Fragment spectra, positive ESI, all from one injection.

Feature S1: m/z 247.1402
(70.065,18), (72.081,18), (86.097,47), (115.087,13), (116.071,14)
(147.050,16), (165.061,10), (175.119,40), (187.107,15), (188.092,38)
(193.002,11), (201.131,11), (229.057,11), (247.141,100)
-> Likely formula C9H18N4O4 ([M+H]+, ion C9H19N4O4+). (p = 0.81). Retention 22 s.
Fragment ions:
  70.065 = C4H8N+
  72.081 = C4H10N+
  86.097 = C5H12N+
  115.087 = C5H11N2O+
  116.071 = C5H10NO2+
  175.119 = C6H15N4O2+
  187.107 = C8H15N2O3+
  188.092 = C8H14NO4+
  247.141 = precursor
Candidates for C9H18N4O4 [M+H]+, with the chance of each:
  CC(O)C(=O)NC(CCCNC(=N)N)C(=O)O (in silico), p=0.17
  Octopine, CC(NC(CCCNC(=N)N)C(=O)O)C(=O)O, p=0.03
  none of these, p=0.80

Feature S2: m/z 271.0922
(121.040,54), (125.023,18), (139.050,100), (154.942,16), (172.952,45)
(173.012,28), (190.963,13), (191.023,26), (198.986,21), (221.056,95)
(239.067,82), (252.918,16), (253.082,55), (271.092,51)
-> Tentative composition C11H15N2O6+. (p = 0.83). Retention 23 s.
Fragment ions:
  121.040 = C6H5N2O+
  125.023 = C6H5O3+
  139.050 = C6H7N2O2+
  221.056 = C10H9N2O4+
  239.067 = C10H11N2O5+
  253.082 = C11H13N2O5+
  271.092 = precursor

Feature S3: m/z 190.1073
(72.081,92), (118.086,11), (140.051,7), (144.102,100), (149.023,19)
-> Composition C8H16NO4+; not identified further. (p = 1.00). Retention 79 s.
Fragment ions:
  72.081 = C4H10N+
  118.086 = C5H12NO2+
  144.102 = C7H14NO2+

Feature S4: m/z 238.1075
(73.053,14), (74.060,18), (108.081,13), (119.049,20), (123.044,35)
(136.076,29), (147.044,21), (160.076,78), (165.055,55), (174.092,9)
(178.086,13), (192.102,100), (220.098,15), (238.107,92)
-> Level 3: related to the [M+H]+ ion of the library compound, O=C(O)C(CO)NC(Cc1ccc(O)cc1)C(=O)O, with -O2 (-31.9898 Da). That gives C12H15NO4 ([M+H]+). Treat the relationship as a lead only. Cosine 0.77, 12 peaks. Retention 26 s.
Fragment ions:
  74.060 = C3H8NO+
  119.049 = C8H7O+
  123.044 = C7H7O2+
  136.076 = C8H10NO+
  147.044 = C9H7O2+
  160.076 = C10H10NO+
  165.055 = C9H9O3+
  174.092 = C11H12NO+
  178.086 = C10H12NO2+
  192.102 = C11H14NO2+
  220.098 = C12H14NO3+
  238.107 = precursor

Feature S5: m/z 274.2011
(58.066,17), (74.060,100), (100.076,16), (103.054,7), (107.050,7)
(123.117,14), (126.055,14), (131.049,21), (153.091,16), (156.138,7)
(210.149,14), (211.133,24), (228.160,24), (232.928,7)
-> The ion is best explained as C14H28NO4+. Retention 126 s.
Fragment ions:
  58.066 = C3H8N+
  74.060 = C3H8NO+
  100.076 = C5H10NO+
  103.054 = C8H7+
  107.050 = C7H7O+
  123.117 = C9H15+
  126.055 = C6H8NO2+
  131.049 = C9H7O+
  156.138 = C9H18NO+
  210.149 = C12H20NO2+
  211.133 = C12H19O3+
  228.160 = C12H22NO3+

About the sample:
Organism or sample type: Homo sapiens
Acquired on: Q Exactive
Run details: treatment: bacteriophage therapy with antibiotics; clinical group: Staphylococcus aureus device infection; time: day 26; material: skin swab; method: C18 reverse phase, positive ESI, Q Exactive; extract: ethanol-water (1:1)
Title: Bacteriophage
